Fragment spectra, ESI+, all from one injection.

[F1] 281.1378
[55.0537,74] C4H7+
[67.0541,56] C5H7+
[77.0389,23] C6H5+
[79.0543,34] C6H7+
[91.0538,100] C7H7+
[93.0694,26] C7H9+
[105.0710,23]
[119.0860,59] C9H11+
[128.0638,38]
[131.0486,31] C9H7O+
[141.0701,37] C11H9+
[145.0622,27]
[156.0935,54] C12H12+•
[175.0750,21] C11H11O2+
Result: Ion C15H21O5+, likely [M+H]+ of C15H20O5; structure open. Confidence 0.95. Retention time: 294 s.

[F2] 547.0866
[245.0437,7] C13H9O5+
[246.0528,6]
[274.0473,100] C14H10O6+•
[275.0530,4]
[455.0753,5] C26H15O8+ loss of C2H4O4
[463.0667,2]
[473.0851,12] C26H17O9+ loss of C2H2O3
[483.0704,8] C27H15O9+ loss of CH2O2 + H2O
[501.0802,7] C27H17O10+ loss of CH2O2
[511.0665,4] C28H15O10+ loss of 2 H2O
[512.0716,2]
[529.0753,13] C28H17O11+ loss of H2O
[547.0875,34] C28H19O12+ (precursor)
Result: The ion is C28H19O12+. Confidence 1.00. Retention time: 421 s.

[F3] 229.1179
[44.0492,8] C2H6N+
[45.0436,7]
[57.0692,12] C4H9+
[69.0690,10] C5H9+
[70.0272,6]
[84.0804,9] C5H10N+
[85.0390,29] C3H5N2O+
[86.0957,18] C5H12N+
[110.0233,8] C5H4NO2+
[113.0333,47] C4H5N2O2+
[113.1065,21] C6H13N2+
[114.9629,8]
[141.1017,100] C7H13N2O+ loss of C3H4O3
[211.1060,13] C10H15N2O3+ loss of H2O
Result: Ion C10H17N2O4+, likely [M+H]+ of C10H16N2O4; structure open. Likely class: Carboxylic acids and derivatives. Confidence 0.94. Retention time: 186 s.
Chance of each structure for C10H16N2O4 [M+H]+: 0.10 2-(5-butan-2-yl-3,6-dioxopiperazin-2-yl)acetic acid, CCC(C)C1NC(=O)C(CC(=O)O)NC1=O (in silico); 0.09 CC(C)CC1NC(=O)C(CC(=O)O)NC1=O; 0.81 not listed

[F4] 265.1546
[58.0644,86] C3H8N+
[59.0721,54]
[60.0800,68] C3H10N+
[72.0812,10] C4H10N+
[91.0543,39] C7H7+
[103.0527,22]
[105.0692,12] C8H9+
[115.0537,44] C9H7+
[117.0692,55] C9H9+
[118.0647,100] C8H8N+
[120.0809,13] C8H10N+
[130.0650,13] C9H8N+
[131.0485,14] C9H7O+
[132.0799,38] C9H10N+
Result: The ion is C14H21N2O3+. Confidence 0.95. Retention time: 207 s.
Chance of each structure for C14H21N2O3 [M]+: 0.22 C[N+](C)(C)CC(=O)NC(Cc1ccccc1)C(=O)O (in silico); 0.78 not listed

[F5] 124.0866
[42.0339,18] C2H4N+ loss of C4H6N2
[81.9367,5]
[83.0608,12] C4H7N2+ loss of C2H3N
[93.0701,1]
[106.0031,7]
[106.0232,1]
[124.0869,100] C6H10N3+ (precursor)
Result: The ion is C6H10N3+. Likely class: Organonitrogen compounds. Confidence 1.00. Retention time: 312 s.

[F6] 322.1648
[41.0379,21] C3H5+
[43.0174,21] C2H3O+
[55.0174,100] C3H3O+
[55.0541,40] C4H7+
[66.0335,23] C4H4N+
[67.0538,20] C5H7+
[69.0698,25] C5H9+
[81.0328,21] C5H5O+
[81.0697,20] C6H9+
[83.0489,22] C5H7O+
[122.0229,48] C6H4NO2+
[126.0184,61] C5H4NO3+
[192.0286,65] C9H6NO4+
[220.0602,21] C11H10NO4+
Result: Ion C17H24NO5+, likely [M+H]+ of C17H23NO5; structure open. Confidence 0.91. Retention time: 542 s.
Chance of each structure for C17H23NO5 [M+H]+: 0.12 CCCCCCCC=Cc1oc2c(c(=O)c1O)C(=O)NC2CO (in silico); 0.88 not listed

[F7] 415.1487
[170.0455,26]
[184.0749,10] C12H10NO+
[222.9062,9]
[224.1081,10]
[226.1221,58] C15H16NO+
[269.1279,38] C16H17N2O2+
[309.1226,20] C18H17N2O3+
[333.1702,8]
[337.1222,12]
[353.1517,13]
[355.1288,100] C19H19N2O5+ loss of C2H4O2
[369.1445,10] C20H21N2O5+ loss of CH2O2
[397.1391,9] C21H21N2O6+ loss of H2O
[397.2514,7]
Result: Ion C21H23N2O7+, likely [M+H]+ of C21H22N2O7; structure open. Confidence 0.90. Retention time: 467 s.
Chance of each structure for C21H22N2O7 [M+H]+: 0.16 Speradine C, CN1C(=O)C23OC(=O)C45OC(C)(O)C(O)C(=O)N4C(C)(C)C(Cc4cccc1c42)C35; 0.14 Penicamedine A, CC(=O)C1(O)C(=O)N2C(C)(C)C3Cc4cccc5c4C4(OC1(O)C2(O)C34)C(=O)N5C; 0.70 not listed

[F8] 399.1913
[98.0608,6] C5H8NO+
[172.0746,5] C11H10NO+
[172.1124,8] C12H14N+
[182.0809,36] C9H12NO3+
[188.1053,6] C12H14NO+
[200.1075,18] C13H14NO+
[213.1499,4]
[240.1394,13]
[242.1554,6]
[353.1861,100] C21H25N2O3+ loss of CH2O2
[358.1209,7]
[363.1729,11]
[381.1810,50] C22H25N2O4+ loss of H2O
[399.1912,74] C22H27N2O5+ (precursor)
Result: Ion C22H27N2O5+, likely [M+H]+ of C22H26N2O5; structure open. Confidence 0.95. Retention time: 342 s.

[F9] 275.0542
[55.0170,49] C3H3O+
[127.0541,87] C10H7+
[128.9426,73]
[129.0350,50]
[131.0488,100] C9H7O+
[135.0424,30]
[145.0636,46] C10H9O+
[147.0447,42]
[157.0284,46]
[173.0224,49]
[173.0588,37] C11H9O2+
[177.0282,29]
[178.0582,36]
[192.0419,54] C10H8O4+•
Result: The ion is C14H11O6+. Confidence 0.99. Retention time: 377 s.

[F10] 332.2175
[74.0597,26] C3H8NO+
[86.0960,72] C5H12N+
[102.0546,29] C4H8NO2+
[120.0651,88] C4H10NO3+
[143.1176,100] C7H15N2O+
[144.1020,4] C7H14NO2+
[162.1121,53] C7H16NO3+
[172.0965,8] C8H14NO3+
[187.0712,13] C7H11N2O4+
[215.1387,25] C10H19N2O3+
[229.1184,7] C10H17N2O4+
[257.1858,9] C13H25N2O3+ loss of C2H5NO2
[272.1607,21] C12H22N3O4+ loss of C3H8O
[314.2064,10] C15H28N3O4+ loss of H2O
Result: Ion C15H30N3O5+, likely [M+H]+ of C15H29N3O5; structure open. Likely class: Carboxylic acids and derivatives. Confidence 1.00. Retention time: 258 s.

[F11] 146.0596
[40.9692,16]
[42.0328,9] C2H4N+
[47.9586,15]
[51.0233,34] C4H3+ loss of C5H5NO
[64.9771,6]
[65.9651,11]
[67.0013,8]
[67.0529,8]
[75.0218,20]
[77.0383,100] C6H5+ loss of C3H3NO
[78.0443,12]
[90.0454,10]
[91.0541,29] C7H7+ loss of C2HNO
[98.9747,6]
Result: The ion is C9H8NO+. Confidence 0.99. Retention time: 187 s.

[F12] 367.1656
[98.0600,6] C5H8NO+
[132.0804,5] C9H10N+
[148.0753,12] C9H10NO+
[157.0893,7]
[158.0964,13] C11H12N+
[160.0759,100] C10H10NO+
[182.0832,6]
[184.0759,22] C12H10NO+
[192.0662,5] C10H10NO3+
[197.0838,6]
[226.1232,20] C15H16NO+
[238.1232,7] C16H16NO+
[266.1175,10] C17H16NO2+
[307.1446,8] C19H19N2O2+ loss of C2H4O2
Result: Ion C21H23N2O4+, likely [M+H]+ of C21H22N2O4; structure open. Confidence 0.95. Retention time: 549 s.
Chance of each structure for C21H22N2O4 [M+H]+: 0.42 Speradine a, CC(=O)C1=C(O)C2C3C4C(=O)N(C)c5cccc(c54)CC3C(C)(C)N2C1=O; 0.58 not listed

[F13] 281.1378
[81.0695,11] C6H9+
[131.0846,20] C10H11+
[159.1152,11]
[171.1166,26] C13H15+
[189.1271,25] C13H17O+ loss of C2H4O4
[199.1114,27] C14H15O+ loss of CH6O4
[203.0700,49] C12H11O3+ loss of C3H10O2
[203.1056,14] C13H15O2+ loss of C2H6O3
[217.1225,100] C14H17O2+ loss of CH2O2 + H2O
[227.1067,18] C15H15O2+ loss of 3 H2O
[235.1318,14] C14H19O3+ loss of CH2O2
[245.1169,59] C15H17O3+ loss of 2 H2O
[263.1281,14] C15H19O4+ loss of H2O
[281.1388,39] C15H21O5+ (precursor)
Result: Ion C15H21O5+, likely [M+H]+ of C15H20O5; structure open. Likely class: Prenol lipids. Confidence 0.93. Retention time: 438 s.
Chance of each structure for C15H20O5 [M+H]+: 0.46 Koningic acid, CC(C)C1CCC2(CO2)C2C(=O)OCC(C(=O)O)=CC12; 0.30 CC(C)C1CCC2=C(C(=O)OC2)C1C=C(CO)C(=O)O; 0.04 Flakinin A, CC(C)C1C(O)C2OC(=O)C3CC4OC(=O)C1C4C32C; 0.20 not listed

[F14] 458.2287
[86.0966,39] C5H12N+
[102.0527,2]
[119.0493,3]
[136.0758,53] C8H10NO+
[182.0795,3]
[249.1592,100] C14H21N2O2+
[277.1545,5] C15H21N2O3+
[295.1633,5] C15H23N2O4+
[340.1856,2]
[378.1463,2]
[441.1991,3]
Result: Ion C24H32N3O6+, likely [M+H]+ of C24H31N3O6; structure open. Likely class: Polypeptides. Confidence 0.98. Retention time: 217 s.
Chance of each structure for C24H31N3O6 [M+H]+: 0.45 Tyr-Leu-Tyr, CC(C)CC(NC(=O)C(N)Cc1ccc(O)cc1)C(=O)NC(Cc1ccc(O)cc1)C(=O)O; 0.55 not listed

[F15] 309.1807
[60.0805,4]
[102.0905,3]
[103.0536,3]
[120.0806,4]
[131.0490,14] C9H7O+
[149.0591,3]
[204.1019,69] C12H14NO2+
[250.1078,100] C13H16NO4+ loss of C3H9N
[309.1812,3] C16H25N2O4+ (precursor)
Result: Ion C16H25N2O4+, likely [M]+ of C16H25N2O4; structure open. Confidence 0.97. Retention time: 199 s.
Chance of each structure for C16H25N2O4 [M]+: 0.21 C[N+](C)(C)CC(O)CC(=O)NC(Cc1ccccc1)C(=O)O (in silico); 0.79 not listed

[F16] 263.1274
[81.0699,19] C6H9+
[91.0539,40] C7H7+
[105.0703,31] C8H9+
[116.0604,18]
[117.0695,17] C9H9+
[131.0850,100] C10H11+
[143.0853,27] C11H11+
[145.1014,15] C11H13+
[158.1069,21]
[159.0800,32] C11H11O+
[171.1171,22] C13H15+ loss of C2H4O4
[173.1351,17]
[175.0765,26]
[189.0900,15] C12H13O2+ loss of C3H6O2
Result: The ion is C15H19O4+. Confidence 1.00. Retention time: 440 s.

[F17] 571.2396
[100.0755,4]
[130.0664,35]
[132.0813,6] C9H10N+
[159.0912,10] C10H11N2+
[170.0604,8] C11H8NO+
[179.0583,4]
[194.0816,100] C10H12NO3+
[194.1550,3]
[222.0765,41] C11H12NO4+
[250.0466,3]
[251.1014,7] C12H15N2O4+
[363.1315,3]
[385.1656,3]
[410.4950,5]
Result: Ion C28H35N4O9+, likely [M+H]+ of C28H34N4O9; structure open. Likely class: Carboxylic acids and derivatives. Confidence 0.94. Retention time: 247 s.
Chance of each structure for C28H34N4O9 [M+H]+: 0.50 TMC-2A, COc1c(O)cc2c(c1O)CN(C(=O)C(N)Cc1c[nH]c3ccccc13)C(C(=O)NC(CC(CO)CO)C(=O)O)C2; 0.04 COc1cc2c(c(O)c1O)CC(C(=O)NC(CC(CO)CO)C(=O)O)N(C(=O)C(N)Cc1c[nH]c3ccccc13)C2 (in silico); 0.46 not listed

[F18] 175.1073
[41.0377,44] C3H5+
[43.0528,25]
[44.0489,100] C2H6N+
Result: Ion C7H15N2O3+, likely [M+H]+ of C7H14N2O3; structure open. Likely class: Carboxylic acids and derivatives. Confidence 0.99. Retention time: 217 s.
Chance of each structure for C7H14N2O3 [M+H]+: 0.12 CC(C)CC(NC(N)=O)C(=O)O; 0.06 carbamoyl (2S)-2-amino-4-methylpentanoate, CC(C)CC(N)C(=O)OC(N)=O; 0.82 not listed

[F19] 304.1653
[59.0737,3]
[60.0797,7] C3H10N+
[107.0595,3] C6H7N2+
[117.1012,4] C5H13N2O+
[118.0645,3] C8H8N+
[144.0809,21] C10H10N+
[159.0927,5]
[171.0915,9] C11H11N2+
[173.0921,3] C7H13N2O3+
[188.0736,3]
[199.0867,16] C12H11N2O+
[217.0992,7]
[258.1585,14] C15H20N3O+ loss of CH2O2
[304.1654,100] C16H22N3O3+ (precursor)
Result: The ion is C16H22N3O3+. Confidence 0.99. Retention time: 226 s.
Chance of each structure for C16H22N3O3 [M]+: 0.22 C[N+](C)(C)CC(=O)NC(Cc1c[nH]c2ccccc12)C(=O)O (in silico); 0.78 not listed

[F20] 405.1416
[129.0709,4]
[135.0055,10]
[143.0737,4]
[160.0366,4]
[162.0162,17]
[169.0512,7]
[174.0505,5] C5H8N3O4+
[184.0758,100]
[199.0434,3]
[203.0550,21] C9H7N4O2+
[204.0623,10]
[207.0664,5]
[226.1212,4]
[387.1293,3]
Result: Formula only (level 4): ion C16H18FN8O4+; adduct uncertain. Retention time: 506 s.

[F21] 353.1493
[144.0812,3] C10H10N+
[182.0809,8] C9H12NO3+
[184.1131,2]
[186.1272,2] C13H16N+
[212.1071,7] C14H14NO+
[214.1226,2] C14H16NO+
[252.1035,6]
[267.1130,3] C16H15N2O2+ loss of C4H6O2
[307.1447,2] C19H19N2O2+ loss of CH2O2
[311.1393,4] C18H19N2O3+ loss of C2H2O
[325.1553,11] C19H21N2O3+ loss of CO
[335.1392,16] C20H19N2O3+ loss of H2O
[336.1232,3] C20H18NO4+ loss of NH3
[353.1504,100] C20H21N2O4+ (precursor)
Result: Ion C20H21N2O4+, likely [M+H]+ of C20H20N2O4; structure open. Confidence 0.95. Retention time: 484 s.

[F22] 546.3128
[86.0962,5] C5H12N+
[187.1073,5] C8H15N2O3+
[227.1752,3] C12H23N2O2+
[247.1286,16] C10H19N2O5+
[255.1719,4] C16H21N3+•
[300.1918,37] C14H26N3O4+
[360.2125,11] C16H30N3O6+
[385.2801,3] C19H37N4O4+
[413.2765,41] C20H37N4O5+
[414.2837,2]
[415.2570,2]
[480.9758,1]
[528.3010,1]
[546.3140,100] C24H44N5O9+ (precursor)
Result: Ion C24H44N5O9+, likely [M+H]+ of C24H43N5O9; structure open. Confidence 0.98. Retention time: 225 s.

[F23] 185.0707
[77.0388,13]
[90.0456,9]
[101.0373,10]
[113.0357,12]
[114.0325,7]
[114.0469,41] C9H6+•
[115.0391,8]
[117.0569,26] C8H7N+•
[128.0507,11]
[140.0495,77] C10H6N+ loss of CH3NO
[141.0571,45] C10H7N+•
[155.0596,9] C10H7N2+ loss of CH2O
[167.0599,40] C11H7N2+ loss of H2O
[168.0681,100] C11H8N2+•
Result: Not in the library, but it fragments like methoxy-PEPy (COc1cncc(C#Cc2ccccn2)c1) offset by -26.0157 = -C2H2. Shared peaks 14, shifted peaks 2. So [M+H]+ of C11H8N2O. The link is tentative. Retention time: 287 s.

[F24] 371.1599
[184.0754,75] C12H10NO+
[226.1216,48] C15H16NO+
[269.1284,100] C16H17N2O2+
[287.1386,37] C16H19N2O3+ loss of C4H4O2
[353.1497,73] C20H21N2O4+ loss of H2O
[371.1571,3] C20H23N2O5+ (precursor)
Result: Formula C20H22N2O5 ([M+H]+), rings plus double bonds: 11. No structure assigned. Retention time: 453 s.

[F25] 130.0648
[55.9339,1]
[77.0386,31] C6H5+ loss of C3H3N
[88.9808,1]
[102.0463,1]
[103.0538,37] C8H7+ loss of HCN
[103.1074,1]
[128.0492,5]
[130.0653,100] C9H8N+ (precursor)
Result: The ion is C9H8N+. Confidence 1.00. Retention time: 428 s.

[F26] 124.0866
[42.0331,100] C2H4N+ loss of C4H6N2
[42.0636,2]
[43.0283,12]
[53.0368,3]
[56.9654,2]
[67.9350,14]
[83.0596,37] C4H7N2+ loss of C2H3N
[124.0855,65] C6H10N3+ (precursor)
Result: The ion is C6H10N3+. Confidence 1.00. Retention time: 266 s.

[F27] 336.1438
[60.0440,14] C2H6NO+
[67.0541,22] C5H7+
[69.0700,13] C5H9+
[79.0540,12] C6H7+
[81.0327,12] C5H5O+
[81.0697,12] C6H9+
[95.0486,19] C6H7O+
[138.0183,30] C6H4NO3+
[151.1118,15] C10H15O+
[154.0129,19] C6H4NO4+
[163.1117,19] C11H15O+
[251.1272,13] C14H19O4+ loss of C3H3NO2
[319.1158,19] C17H19O6+ loss of NH3
[336.1436,100] C17H22NO6+ (precursor)
Result: The ion is C17H22NO6+. Confidence 0.99. Retention time: 505 s.

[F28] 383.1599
[70.0650,3]
[98.0598,7] C5H8NO+
[125.0226,5] C6H5O3+
[140.0701,13] C7H10NO2+
[148.0748,3]
[156.0801,4]
[164.0705,3]
[169.0515,7]
[182.0821,11]
[184.0759,100] C12H10NO+
[210.0918,3]
[211.0997,3]
[226.1227,6] C15H16NO+
[236.1069,3]
Result: Best formula C21H22N2O5 as [M+H]+; not identified further. Retention time: 471 s.

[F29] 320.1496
[43.0176,8] C2H3O+
[67.0544,12] C5H7+
[69.0701,11] C5H9+
[79.0543,12] C6H7+
[81.0696,9] C6H9+
[107.0504,7]
[122.0239,27] C6H4NO2+
[126.0183,19] C5H4NO3+
[138.0187,12] C6H4NO3+
[140.0340,14] C6H6NO3+
[156.0289,69] C6H6NO4+
[163.1119,32] C11H15O+
[289.1320,14] C16H19NO4+•
[320.1494,100] C17H22NO5+ (precursor)
Result: Ion C17H22NO5+, likely [M+H]+ of C17H21NO5; structure open. Confidence 0.93. Retention time: 505 s.
Chance of each structure for C17H21NO5 [M+H]+: 0.12 CCCCCC=CC=Cc1oc2c(c(=O)c1O)C(=O)NC2CO (in silico); 0.88 not listed

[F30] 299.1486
[43.0176,18] C2H3O+
[67.0542,23] C5H7+
[79.0546,33] C6H7+
[91.0540,100] C7H7+
[93.0695,23] C7H9+
[105.0701,40] C8H9+
[115.0545,19] C9H7+
[128.0624,15] C10H8+•
[129.0696,38] C10H9+
[131.0852,29] C10H11+
[133.0659,14]
[147.0807,16] C10H11O+
[156.0931,18] C12H12+•
[175.0751,48]
Result: Ion C15H23O6+, likely [M+H]+ of C15H22O6; structure open. Likely class: Prenol lipids. Confidence 0.97. Retention time: 294 s.

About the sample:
Species: Aspergillus section Flavi
MS platform: Agilent Quadrupole Time-of-Flight LC/MS
Study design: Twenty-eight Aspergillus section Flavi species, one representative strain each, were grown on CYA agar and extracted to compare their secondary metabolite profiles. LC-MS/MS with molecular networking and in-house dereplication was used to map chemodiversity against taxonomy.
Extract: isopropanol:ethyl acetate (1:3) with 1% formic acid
Medium: Czapek yeast agar (CYA)
Material: agar culture plugs
Time: 7 days
Data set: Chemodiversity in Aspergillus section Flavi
